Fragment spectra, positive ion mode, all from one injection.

spec = Spectrum(SpectrumId=1, PrecursorMz=466.2943, Charge="1+", mass=np.array([325.274, 62.061, 294.280, 155.011, 95.086, 83.086, 81.071, 69.071, 394.282, 251.237, 97.102]), rel_int=np.array([999, 132, 79, 44, 43, 37, 34, 30, 30, 26, 21]), label=["", "C2H8NO+", "", "C3H8O5P+", "C7H11+", "", "", "", "", "", ""])
ID: lysophosphatidylethanolamine; LPE 17:1; C22H44NO7P; [M+H]+. The chain is known only by its carbons and double bonds. Elutes at 74.5 min.

spec = Spectrum(SpectrumId=2, PrecursorMz=468.3096, Charge="1+", mass=np.array([327.289, 57.071, 95.086, 71.086, 83.086, 81.071, 97.102, 109.102, 271.263, 85.102, 69.071, 123.117, 296.293, 111.118]), rel_int=np.array([999, 113, 106, 104, 74, 74, 74, 72, 56, 55, 39, 33, 32, 31]), label=["", "C4H9+", "C7H11+", "C5H11+", "C6H11+", "C6H9+", "C7H13+", "C8H13+", "", "C6H13+", "", "", "", ""])
ID: [M+H]+ of LPE 17:0, C22H46NO7P (rule-based lipid annotation). The spectrum gives chain length, not branching or attachment site. Elutes at 75.3 min.

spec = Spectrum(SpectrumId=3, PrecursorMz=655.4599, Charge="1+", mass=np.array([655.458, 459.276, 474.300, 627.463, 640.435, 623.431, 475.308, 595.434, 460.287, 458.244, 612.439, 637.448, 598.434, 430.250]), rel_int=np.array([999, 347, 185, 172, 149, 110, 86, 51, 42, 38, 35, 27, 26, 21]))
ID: Not annotated. Elutes at 75.3 min.

spec = Spectrum(SpectrumId=4, PrecursorMz=466.2942, Charge="1+", mass=np.array([325.274, 62.061, 294.279, 155.011, 95.086, 69.071, 81.070, 109.102, 83.086, 394.281, 97.102]), rel_int=np.array([999, 142, 77, 49, 39, 38, 33, 30, 26, 25, 24]), label=["", "C2H8NO+", "", "C3H8O5P+", "", "", "", "", "", "", ""])
ID: Level 3: LPE 17:1 | C22H44NO7P | [M+H]+. Elutes at 74.5 min.

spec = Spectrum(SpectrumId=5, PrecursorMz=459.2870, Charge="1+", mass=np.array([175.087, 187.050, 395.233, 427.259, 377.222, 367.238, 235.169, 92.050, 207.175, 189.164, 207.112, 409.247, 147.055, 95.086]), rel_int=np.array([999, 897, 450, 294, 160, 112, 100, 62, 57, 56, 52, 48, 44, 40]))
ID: No confident match or formula. Elutes at 75.8 min.

spec = Spectrum(SpectrumId=6, PrecursorMz=480.3106, Charge="1+", mass=np.array([339.289, 62.061, 308.295, 95.086, 83.086, 81.071, 155.011, 69.071, 135.117]), rel_int=np.array([999, 151, 120, 57, 50, 45, 38, 35, 21]), label=["", "C2H8NO+", "", "C7H11+", "C6H11+", "C6H9+", "", "", ""])
ID: lysophosphatidylethanolamine; LPE 18:1; C23H46NO7P; [M+H]+. Double-bond position and branching are not determined. Elutes at 75.5 min.

spec = Spectrum(SpectrumId=7, PrecursorMz=468.3115, Charge="1+", mass=np.array([327.289, 95.086, 57.071, 71.086, 83.086, 97.102, 109.102, 81.071, 271.263, 85.102, 123.117, 57.035, 69.071, 296.295]), rel_int=np.array([999, 115, 112, 110, 84, 83, 77, 69, 61, 59, 51, 42, 38, 29]), label=["", "C7H11+", "C4H9+", "C5H11+", "C6H11+", "C7H13+", "C8H13+", "C6H9+", "", "C6H13+", "C9H15+", "C3H5O+", "", ""])
ID: lysophosphatidylethanolamine; LPE 17:0; C22H46NO7P; [M+H]+. Branching and the place of the chain on the backbone are not determined. Elutes at 75.3 min.

spec = Spectrum(SpectrumId=8, PrecursorMz=466.2943, Charge="1+", mass=np.array([325.274, 62.061, 294.279, 394.282, 95.086, 155.011, 406.288, 69.071, 97.102, 81.071, 83.086]), rel_int=np.array([999, 140, 74, 43, 38, 36, 31, 29, 29, 28, 26]), label=["", "C2H8NO+", "", "", "", "", "", "", "", "", ""])
ID: [M+H]+ of LPE 17:1, C22H44NO7P (rule-based lipid annotation). Double-bond position and branching are not determined. Elutes at 74.5 min.

spec = Spectrum(SpectrumId=9, PrecursorMz=466.2941, Charge="1+", mass=np.array([325.274, 62.061, 294.279, 155.010, 95.086, 81.071, 83.086, 69.071, 97.102, 121.102, 135.117, 251.237, 233.227]), rel_int=np.array([999, 133, 112, 52, 41, 31, 30, 29, 28, 24, 24, 23, 22]), label=["", "C2H8NO+", "", "C3H8O5P+", "C7H11+", "", "", "", "", "", "", "", ""])
ID: Fragments are those of a lysophosphatidylethanolamine. Mass fits LPE 17:1, C22H44NO7P, as [M+H]+. Double-bond position and branching are not determined. Elutes at 74.7 min.

spec = Spectrum(SpectrumId=10, PrecursorMz=468.3097, Charge="1+", mass=np.array([327.289, 57.071, 95.086, 71.086, 83.086, 109.102, 97.102, 81.071, 85.102, 271.263, 57.035, 123.117, 69.071, 111.117]), rel_int=np.array([999, 130, 122, 117, 85, 83, 80, 76, 68, 53, 51, 47, 36, 32]), label=["", "C4H9+", "C7H11+", "C5H11+", "C6H11+", "C8H13+", "C7H13+", "C6H9+", "C6H13+", "", "C3H5O+", "C9H15+", "", ""])
ID: Level 3: LPE 17:0 | C22H46NO7P | [M+H]+. Elutes at 75.4 min.

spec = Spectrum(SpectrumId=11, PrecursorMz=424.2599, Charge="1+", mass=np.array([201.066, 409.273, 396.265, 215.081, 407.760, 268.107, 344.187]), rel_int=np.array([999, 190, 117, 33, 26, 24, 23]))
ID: No confident match or formula. Elutes at 75.1 min.

spec = Spectrum(SpectrumId=12, PrecursorMz=466.2944, Charge="1+", mass=np.array([325.274, 62.061, 294.278, 155.010, 81.071, 394.281, 69.071, 232.207, 95.086, 233.210, 83.086, 251.237, 97.102, 135.117]), rel_int=np.array([999, 147, 91, 59, 48, 44, 39, 37, 36, 34, 34, 31, 28, 27]), label=["", "C2H8NO+", "", "C3H8O5P+", "C6H9+", "", "", "", "", "", "", "", "", ""])
ID: Lipid: LPE 17:1 (C22H44NO7P, [M+H]+). Elutes at 74.4 min.

spec = Spectrum(SpectrumId=13, PrecursorMz=454.2943, Charge="1+", mass=np.array([313.274, 57.071, 71.086, 85.102, 95.086, 257.247, 83.086, 81.071, 109.102, 97.102, 282.279, 239.237, 57.035, 123.117]), rel_int=np.array([999, 114, 101, 75, 64, 53, 53, 49, 37, 33, 33, 29, 28, 22]), label=["", "C4H9+", "C5H11+", "C6H13+", "C7H11+", "", "C6H11+", "C6H9+", "", "", "", "", "", ""])
ID: [M+H]+ of LPE 16:0, C21H44NO7P (rule-based lipid annotation). Elutes at 74.7 min.

spec = Spectrum(SpectrumId=14, PrecursorMz=466.2942, Charge="1+", mass=np.array([325.274, 62.061, 294.279, 155.010, 69.071, 95.086, 83.086, 81.071, 97.102, 109.102, 135.117, 251.237]), rel_int=np.array([999, 137, 95, 49, 42, 38, 36, 31, 26, 23, 21, 21]), label=["", "C2H8NO+", "", "C3H8O5P+", "C5H9+", "", "", "", "", "", "", ""])
ID: [M+H]+ of LPE 17:1, C22H44NO7P (rule-based lipid annotation). Double-bond position and branching are not determined. Elutes at 74.7 min.

spec = Spectrum(SpectrumId=15, PrecursorMz=466.2943, Charge="1+", mass=np.array([325.274, 62.061, 294.279, 155.010, 394.282, 251.237, 81.071, 95.086, 232.206, 69.071, 83.086, 406.281, 97.102]), rel_int=np.array([999, 145, 97, 57, 44, 43, 42, 41, 41, 41, 31, 28, 27]), label=["", "C2H8NO+", "", "", "", "", "C6H9+", "C7H11+", "", "C5H9+", "", "", ""])
ID: [M+H]+ of LPE 17:1, C22H44NO7P (rule-based lipid annotation). Double-bond position and branching are not determined. Elutes at 74.4 min.

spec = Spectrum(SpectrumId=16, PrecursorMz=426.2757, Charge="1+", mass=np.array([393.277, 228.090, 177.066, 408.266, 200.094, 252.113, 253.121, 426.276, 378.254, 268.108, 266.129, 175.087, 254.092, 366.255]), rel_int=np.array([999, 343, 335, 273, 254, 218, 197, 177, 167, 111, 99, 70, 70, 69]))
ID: Unknown. Elutes at 74.6 min.

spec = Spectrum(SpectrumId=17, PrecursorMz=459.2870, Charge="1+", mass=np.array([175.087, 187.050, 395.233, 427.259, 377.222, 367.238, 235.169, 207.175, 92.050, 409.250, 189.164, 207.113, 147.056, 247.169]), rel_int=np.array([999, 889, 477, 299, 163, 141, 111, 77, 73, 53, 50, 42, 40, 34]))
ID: Unknown. Elutes at 75.7 min.

spec = Spectrum(SpectrumId=18, PrecursorMz=466.2942, Charge="1+", mass=np.array([325.274, 62.061, 294.279, 155.010, 95.086, 81.071, 83.086, 69.071, 251.237, 135.117, 97.102]), rel_int=np.array([999, 147, 91, 50, 38, 36, 35, 33, 29, 25, 25]), label=["", "C2H8NO+", "", "C3H8O5P+", "", "", "", "", "", "", ""])
ID: lysophosphatidylethanolamine; LPE 17:1; C22H44NO7P; [M+H]+. Elutes at 74.7 min.

spec = Spectrum(SpectrumId=19, PrecursorMz=454.2942, Charge="1+", mass=np.array([313.274, 57.071, 71.087, 95.086, 85.102, 83.086, 257.247, 81.071, 109.102, 239.237, 57.035, 123.117, 282.279, 69.071]), rel_int=np.array([999, 126, 112, 96, 75, 59, 56, 49, 48, 40, 38, 31, 30, 29]), label=["", "C4H9+", "C5H11+", "C7H11+", "C6H13+", "C6H11+", "", "C6H9+", "C8H13+", "", "", "", "", ""])
ID: lysophosphatidylethanolamine; LPE 16:0; C21H44NO7P; [M+H]+. Elutes at 74.6 min.

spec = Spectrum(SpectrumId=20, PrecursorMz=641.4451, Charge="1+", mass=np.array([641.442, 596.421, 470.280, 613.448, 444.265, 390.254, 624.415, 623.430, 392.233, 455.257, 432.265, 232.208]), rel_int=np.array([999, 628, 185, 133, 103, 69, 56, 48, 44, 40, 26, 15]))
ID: Unassigned. Elutes at 75.6 min.

spec = Spectrum(SpectrumId=21, PrecursorMz=225.1856, Charge="1+", mass=np.array([225.185, 95.086, 133.102, 81.071, 119.086, 91.055, 107.086, 121.101, 109.102, 67.055, 69.071, 93.070, 147.117, 105.070]), rel_int=np.array([999, 146, 138, 105, 81, 72, 71, 65, 63, 58, 57, 54, 52, 50]), label=["C14H25O2+ (precursor)", "C7H11+", "", "C6H9+", "C9H11+", "C7H7+", "C8H11+", "C9H13+", "C8H13+", "C5H7+", "C5H9+", "C7H9+", "C11H15+ (loss of C3H10O2)", "C8H9+"])
ID: Ion formula C14H25O2+; adduct and structure open. (p = 1.00). Elutes at 74.8 min.

spec = Spectrum(SpectrumId=22, PrecursorMz=225.1856, Charge="1+", mass=np.array([225.185, 95.086, 81.071, 133.101, 109.102, 107.086, 91.055, 67.055, 119.086, 69.071, 121.101, 93.071, 147.117, 57.071]), rel_int=np.array([999, 134, 120, 109, 66, 66, 65, 56, 56, 52, 50, 50, 48, 47]), label=["C14H25O2+ (precursor)", "C7H11+", "C6H9+", "", "C8H13+", "C8H11+", "C7H7+", "C5H7+", "C9H11+", "C5H9+", "C9H13+", "C7H9+", "", "C4H9+"])
ID: Ion formula C14H25O2+; adduct and structure open. (p = 1.00). Elutes at 74.8 min.

spec = Spectrum(SpectrumId=23, PrecursorMz=466.2944, Charge="1+", mass=np.array([325.274, 62.061, 294.279, 155.011, 95.086, 81.071, 69.071, 83.086, 394.281, 97.102, 109.101, 406.287]), rel_int=np.array([999, 129, 86, 47, 41, 37, 31, 30, 28, 26, 22, 20]), label=["", "C2H8NO+", "", "C3H8O5P+", "C7H11+", "", "", "", "", "", "", ""])
ID: Lipid: LPE 17:1 (C22H44NO7P, [M+H]+). Double-bond position and branching are not determined. Elutes at 74.5 min.

spec = Spectrum(SpectrumId=24, PrecursorMz=480.3103, Charge="1+", mass=np.array([339.289, 62.061, 308.294, 95.086, 155.011, 97.102, 109.102, 81.071, 83.087, 69.071, 135.117]), rel_int=np.array([999, 128, 114, 44, 41, 35, 34, 33, 33, 32, 23]), label=["", "C2H8NO+", "", "C7H11+", "C3H8O5P+", "", "", "", "", "", ""])
ID: Level 3: LPE 18:1 | C23H46NO7P | [M+H]+. Elutes at 75.4 min.

spec = Spectrum(SpectrumId=25, PrecursorMz=225.1856, Charge="1+", mass=np.array([225.185, 95.086, 133.101, 81.071, 67.055, 119.086, 107.086, 109.102, 57.071, 91.055, 105.070, 79.055, 147.117, 121.102]), rel_int=np.array([999, 148, 114, 102, 81, 74, 69, 68, 67, 64, 52, 52, 32, 28]), label=["C14H25O2+ (precursor)", "C7H11+", "", "C6H9+", "C5H7+", "C9H11+", "C8H11+", "C8H13+", "C4H9+", "C7H7+", "C8H9+", "C6H7+", "C11H15+ (loss of C3H10O2)", "C9H13+"])
ID: Ion formula C14H25O2+; adduct and structure open. (p = 1.00). Elutes at 74.9 min.

spec = Spectrum(SpectrumId=26, PrecursorMz=225.1855, Charge="1+", mass=np.array([225.185, 95.086, 81.071, 133.102, 109.102, 119.086, 57.071, 69.071, 91.055, 107.086, 147.117, 55.055, 67.055, 105.034]), rel_int=np.array([999, 124, 105, 105, 94, 84, 74, 66, 66, 62, 60, 58, 53, 49]), label=["C14H25O2+ (precursor)", "C7H11+", "C6H9+", "", "C8H13+", "C9H11+", "C4H9+", "C5H9+", "C7H7+", "C8H11+", "", "C4H7+", "C5H7+", ""])
ID: Ion formula C14H25O2+; adduct and structure open. (p = 1.00). Elutes at 74.9 min.

spec = Spectrum(SpectrumId=27, PrecursorMz=466.2942, Charge="1+", mass=np.array([325.274, 62.061, 294.279, 95.086, 155.010, 83.086, 394.280, 406.286, 69.071, 81.070, 251.237]), rel_int=np.array([999, 121, 87, 37, 35, 31, 27, 25, 25, 25, 21]), label=["", "C2H8NO+", "", "", "", "", "", "", "", "", ""])
ID: LPE 17:1, C22H44NO7P, [M+H]+; lysophosphatidylethanolamine by its class-specific fragments. The chain is known only by its carbons and double bonds. Elutes at 74.7 min.

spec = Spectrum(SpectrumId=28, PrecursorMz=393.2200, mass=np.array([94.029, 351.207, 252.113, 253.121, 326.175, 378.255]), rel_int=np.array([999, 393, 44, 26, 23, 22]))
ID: Unassigned. Elutes at 75.7 min.

spec = Spectrum(SpectrumId=29, PrecursorMz=466.2945, Charge="1+", mass=np.array([325.274, 62.061, 394.281, 232.206, 294.278, 233.208, 155.011, 95.086, 406.285, 83.086, 69.071]), rel_int=np.array([999, 146, 112, 98, 97, 80, 64, 58, 40, 37, 34]), label=["", "C2H8NO+", "", "", "", "", "C3H8O5P+", "C7H11+", "", "", ""])
ID: LPE 17:1, C22H44NO7P, [M+H]+; lysophosphatidylethanolamine by its class-specific fragments. The chain is known only by its carbons and double bonds. Elutes at 74.4 min.

spec = Spectrum(SpectrumId=30, PrecursorMz=454.2933, Charge="1+", mass=np.array([313.274, 62.061, 282.279, 71.087, 155.011, 85.102, 57.071, 95.086, 83.086, 239.238, 109.102]), rel_int=np.array([999, 123, 104, 71, 67, 51, 51, 41, 30, 24, 23]), label=["", "C2H8NO+", "", "C5H11+", "C3H8O5P+", "C6H13+", "C4H9+", "C7H11+", "", "", ""])
ID: Lipid: LPE 16:0 (C21H44NO7P, [M+H]+). The spectrum gives chain length, not branching or attachment site. Elutes at 75.1 min.

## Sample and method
Species: Streptomyces coelicolor
Mass spectrometer: Diones UltiMate 3000
Preparation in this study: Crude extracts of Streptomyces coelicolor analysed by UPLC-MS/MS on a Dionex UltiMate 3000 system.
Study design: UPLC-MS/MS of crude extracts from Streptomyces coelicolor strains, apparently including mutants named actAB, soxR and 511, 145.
Title: Streptomyces data August 2019
Accession: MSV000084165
